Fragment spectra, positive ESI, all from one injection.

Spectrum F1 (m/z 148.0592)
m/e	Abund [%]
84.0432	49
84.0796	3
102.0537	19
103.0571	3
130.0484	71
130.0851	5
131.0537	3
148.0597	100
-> Best structure, with high confidence: glutamic acid, NC(CCC(=O)O)C(=O)O (C5H9NO4, [M+H]+). RT = 0.3 min.
Annotated peaks: m/z 148.0597 C5H10NO4+ (precursor); m/z 130.0484 C5H8NO3+ (H2O lost); m/z 102.0537 C4H8NO2+ (CH2O2 lost); m/z 84.0432 C4H6NO+ (CH2O2 + H2O lost)
Structure candidates for C5H9NO4 [M+H]+, most likely first: 0.93 glutamic acid, NC(CCC(=O)O)C(=O)O; 0.07 none of these

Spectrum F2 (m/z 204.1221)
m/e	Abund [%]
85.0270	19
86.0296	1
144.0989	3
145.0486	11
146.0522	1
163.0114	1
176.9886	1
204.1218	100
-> Composition C9H18NO4+; not identified further. Class: Carboxylic acids and derivatives. RT = 0.3 min.
Annotated peaks: m/z 204.1218 C9H18NO4+ (precursor); m/z 145.0486 C6H9O4+ (C3H9N lost); m/z 85.0270 C4H5O2+

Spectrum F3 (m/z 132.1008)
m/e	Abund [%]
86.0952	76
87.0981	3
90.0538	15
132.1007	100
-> C6H14NO2+; most likely C6H13NO2 as [M+H]+. No structure assigned. RT = 0.3 min.
Annotated peaks: m/z 132.1007 C6H14NO2+ (precursor); m/z 90.0538 C3H8NO2+ (C3H6 lost); m/z 86.0952 C5H12N+ (CH2O2 lost)
Structure candidates for C6H13NO2 [M+H]+, most likely first: 0.09 2-(propylamino)propanoic acid, CCCNC(C)C(=O)O; 0.09 Leucine, CC(C)CC(N)C(=O)O; 0.82 none of these

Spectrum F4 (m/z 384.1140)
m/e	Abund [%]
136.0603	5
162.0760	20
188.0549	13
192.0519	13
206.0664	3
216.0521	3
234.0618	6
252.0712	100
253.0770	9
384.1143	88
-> Putatively S-N6-succinyladenosine (C14H17N5O8, [M+H]+): O=C(O)CC(Nc1ncnc2c1ncn2C1OC(CO)C(O)C1O)C(=O)O. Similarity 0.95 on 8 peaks. RT = 3.2 min.
Annotated peaks: m/z 384.1143 C14H18N5O8+ (precursor); m/z 192.0519 C7H6N5O2+

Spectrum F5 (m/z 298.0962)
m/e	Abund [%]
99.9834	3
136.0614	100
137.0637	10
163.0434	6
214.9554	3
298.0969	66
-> Best structure, with high confidence: 5'-methylthioadenosine, CSCC1OC(n2cnc3c(N)ncnc32)C(O)C1O (C11H15N5O3S, [M+H]+). RT = 3.4 min.
Annotated peaks: m/z 298.0969 C11H16N5O3S+ (precursor); m/z 136.0614 C5H6N5+ protonated adenine
Structure candidates for C11H15N5O3S [M+H]+, most likely first: 0.91 5'-methylthioadenosine, CSCC1OC(n2cnc3c(N)ncnc32)C(O)C1O; 0.09 none of these

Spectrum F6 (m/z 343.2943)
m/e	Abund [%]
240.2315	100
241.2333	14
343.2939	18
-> Composition C19H39N2O3+; not identified further. RT = 6.7 min.
Annotated peaks: m/z 343.2939 C19H39N2O3+ (precursor); m/z 240.2315 C15H30NO+

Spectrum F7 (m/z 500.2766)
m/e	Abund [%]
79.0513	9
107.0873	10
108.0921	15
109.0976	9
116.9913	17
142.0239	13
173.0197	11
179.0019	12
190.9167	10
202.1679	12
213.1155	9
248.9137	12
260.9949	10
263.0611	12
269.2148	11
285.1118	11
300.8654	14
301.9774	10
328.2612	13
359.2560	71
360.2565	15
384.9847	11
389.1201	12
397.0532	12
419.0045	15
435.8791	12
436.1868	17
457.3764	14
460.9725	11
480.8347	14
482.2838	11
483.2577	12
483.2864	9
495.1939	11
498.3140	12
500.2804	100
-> lysophosphatidylethanolamine; LPE 20:5; C25H42NO7P; [M+H]+. The chain is known only by its carbons and double bonds. RT = 7.8 min.
Annotated peaks: m/z 500.2804 C25H43NO7P+ (precursor); m/z 359.2560 C23H35O3+; m/z 328.2612 C22H34NO+; m/z 285.1118 C13H20NO4P+•; m/z 269.2148 C19H27N+•; m/z 213.1155 C14H15NO+•; m/z 173.0197 C3H10O6P+

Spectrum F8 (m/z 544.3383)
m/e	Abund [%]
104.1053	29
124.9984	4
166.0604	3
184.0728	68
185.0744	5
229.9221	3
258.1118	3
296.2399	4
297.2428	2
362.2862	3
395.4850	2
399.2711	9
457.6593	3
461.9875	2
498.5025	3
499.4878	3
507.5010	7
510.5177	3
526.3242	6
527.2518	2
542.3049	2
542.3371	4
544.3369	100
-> lysophosphatidylcholine; LPC 20:4; C28H50NO7P; [M+H]+. RT = 8.2 min.
Annotated peaks: m/z 544.3369 C28H51NO7P+ (precursor); m/z 526.3242 C28H49NO6P+ (H2O lost); m/z 258.1118 C15H16NO3+; m/z 184.0728 C5H15NO4P+; m/z 124.9984 C2H6O4P+

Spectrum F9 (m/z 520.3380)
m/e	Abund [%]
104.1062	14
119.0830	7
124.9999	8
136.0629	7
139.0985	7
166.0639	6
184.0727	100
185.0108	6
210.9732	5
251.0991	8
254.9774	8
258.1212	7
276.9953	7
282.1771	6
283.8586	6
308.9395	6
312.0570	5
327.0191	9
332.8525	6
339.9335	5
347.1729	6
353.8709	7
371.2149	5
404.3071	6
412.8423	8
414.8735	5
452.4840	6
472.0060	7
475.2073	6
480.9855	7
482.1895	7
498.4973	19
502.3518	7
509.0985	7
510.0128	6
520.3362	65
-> lysophosphatidylcholine; LPC 18:2; C26H50NO7P; [M+H]+. RT = 8.2 min.
Annotated peaks: m/z 520.3362 C26H51NO7P+ (precursor); m/z 184.0727 C5H15NO4P+; m/z 166.0639 C12H8N+; m/z 124.9999 C2H6O4P+; m/z 104.1062 C5H14NO+

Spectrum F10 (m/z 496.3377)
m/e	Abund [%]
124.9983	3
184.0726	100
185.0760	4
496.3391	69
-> Composition C24H51NO7P+; not identified further. Class: Glycerophospholipids. RT = 8.3 min.
Annotated peaks: m/z 496.3391 C24H51NO7P+ (precursor); m/z 184.0726 C5H15NO4P+

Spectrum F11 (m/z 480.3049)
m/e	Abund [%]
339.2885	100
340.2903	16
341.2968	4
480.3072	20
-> Level 3: C23H46NO7P | [M+H]+ | LPE 18:1 or isomer. RT = 8.4 min.
Annotated peaks: m/z 480.3072 C23H47NO7P+ (precursor); m/z 339.2885 C21H39O3+

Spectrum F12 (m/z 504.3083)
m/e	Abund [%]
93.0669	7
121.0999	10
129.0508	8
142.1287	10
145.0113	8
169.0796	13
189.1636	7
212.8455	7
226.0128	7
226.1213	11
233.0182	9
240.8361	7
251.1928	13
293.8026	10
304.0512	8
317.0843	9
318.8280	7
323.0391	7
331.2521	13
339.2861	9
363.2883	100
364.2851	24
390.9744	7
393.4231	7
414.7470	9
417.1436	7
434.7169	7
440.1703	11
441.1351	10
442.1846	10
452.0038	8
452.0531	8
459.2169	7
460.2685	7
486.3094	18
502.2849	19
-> lysophosphatidylethanolamine; LPE 20:3; C25H46NO7P; [M+H]+. RT = 8.5 min.
Annotated peaks: m/z 364.2851 C22H38NO3+; m/z 363.2883 C23H39O3+; m/z 339.2861 C21H39O3+; m/z 226.1213 C15H16NO+; m/z 189.1636 C14H21+; m/z 121.0999 C9H13+

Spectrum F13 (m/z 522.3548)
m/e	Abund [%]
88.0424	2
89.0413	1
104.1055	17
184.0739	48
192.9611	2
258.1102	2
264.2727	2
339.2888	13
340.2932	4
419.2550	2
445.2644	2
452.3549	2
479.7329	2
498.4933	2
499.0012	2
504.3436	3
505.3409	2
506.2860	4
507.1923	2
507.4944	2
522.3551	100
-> Level 3: LPC 18:1 | C26H52NO7P | [M+H]+. Double-bond position and branching are not determined. RT = 8.7 min.
Annotated peaks: m/z 522.3551 C26H53NO7P+ (precursor); m/z 504.3436 C26H51NO6P+ (H2O lost); m/z 339.2888 C21H39O3+; m/z 104.1055 C5H14NO+

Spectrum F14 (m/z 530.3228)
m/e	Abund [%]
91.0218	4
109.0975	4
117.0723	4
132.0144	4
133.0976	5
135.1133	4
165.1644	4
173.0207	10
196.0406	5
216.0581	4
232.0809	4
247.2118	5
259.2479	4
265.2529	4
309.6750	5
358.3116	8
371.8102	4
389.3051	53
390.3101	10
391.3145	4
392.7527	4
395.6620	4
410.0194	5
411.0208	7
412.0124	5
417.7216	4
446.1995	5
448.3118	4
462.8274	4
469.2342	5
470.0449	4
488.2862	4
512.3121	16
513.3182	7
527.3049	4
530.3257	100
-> Fragments are those of a lysophosphatidylethanolamine. Mass fits LPE 22:4, C27H48NO7P, as [M+H]+. RT = 8.7 min.
Annotated peaks: m/z 530.3257 C27H49NO7P+ (precursor); m/z 512.3121 C27H47NO6P+ (H2O lost); m/z 389.3051 C25H41O3+; m/z 358.3116 C24H40NO+; m/z 265.2529 C18H33O+; m/z 173.0207 C3H10O6P+; m/z 165.1644 C12H21+

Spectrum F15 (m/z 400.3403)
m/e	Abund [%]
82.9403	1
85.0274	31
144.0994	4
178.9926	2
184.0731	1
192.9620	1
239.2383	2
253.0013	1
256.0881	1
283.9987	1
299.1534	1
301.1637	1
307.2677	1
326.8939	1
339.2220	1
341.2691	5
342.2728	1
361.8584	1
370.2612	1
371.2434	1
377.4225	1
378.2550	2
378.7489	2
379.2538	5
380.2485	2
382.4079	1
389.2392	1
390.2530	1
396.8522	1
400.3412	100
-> Composition C23H46NO4+; not identified further. Class: Fatty Acyls. RT = 8.8 min.
Annotated peaks: m/z 400.3412 C23H46NO4+ (precursor); m/z 341.2691 C20H37O4+ (C3H9N lost); m/z 85.0274 C4H5O2+

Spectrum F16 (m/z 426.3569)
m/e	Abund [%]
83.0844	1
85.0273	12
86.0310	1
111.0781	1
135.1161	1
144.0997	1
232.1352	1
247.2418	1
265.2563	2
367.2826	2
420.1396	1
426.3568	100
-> Composition C25H48NO4+; not identified further. RT = 9.0 min.
Annotated peaks: m/z 426.3568 C25H48NO4+ (precursor); m/z 367.2826 C22H39O4+ (C3H9N lost); m/z 247.2418 C18H31+; m/z 135.1161 C10H15+; m/z 85.0273 C4H5O2+; m/z 83.0844 C6H11+

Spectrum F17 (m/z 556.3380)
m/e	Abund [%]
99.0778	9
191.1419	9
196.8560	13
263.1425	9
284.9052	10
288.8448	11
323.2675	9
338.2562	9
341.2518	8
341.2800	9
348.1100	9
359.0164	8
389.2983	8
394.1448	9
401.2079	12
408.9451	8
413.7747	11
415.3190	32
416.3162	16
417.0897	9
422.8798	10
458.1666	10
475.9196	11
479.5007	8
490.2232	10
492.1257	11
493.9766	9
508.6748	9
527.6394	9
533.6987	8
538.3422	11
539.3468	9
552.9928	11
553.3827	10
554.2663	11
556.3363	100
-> LPE 24:5, C29H50NO7P, [M+H]+; lysophosphatidylethanolamine by its class-specific fragments. The chain is known only by its carbons and double bonds. RT = 9.0 min.
Annotated peaks: m/z 556.3363 C29H51NO7P+ (precursor); m/z 416.3162 C26H42NO3+; m/z 415.3190 C27H43O3+; m/z 401.2079 C20H34O6P+; m/z 263.1425 C19H19O+; m/z 191.1419 C13H19O+

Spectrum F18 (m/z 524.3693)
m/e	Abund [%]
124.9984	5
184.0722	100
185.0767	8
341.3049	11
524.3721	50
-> Composition C26H55NO7P+; not identified further. RT = 9.1 min.
Annotated peaks: m/z 524.3721 C26H55NO7P+ (precursor); m/z 341.3049 C21H41O3+; m/z 184.0722 C5H15NO4P+; m/z 124.9984 C2H6O4P+

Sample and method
Organism: Mus musculus
Mass spectrometer: Bruker impact HD (Q-TOF)
Study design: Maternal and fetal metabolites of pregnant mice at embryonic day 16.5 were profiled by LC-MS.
Time: embryonic day 16.5
Dataset: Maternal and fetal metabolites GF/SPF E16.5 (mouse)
Tags: Fetomaternal, Germ-Free, Pregnancy, Microbiome
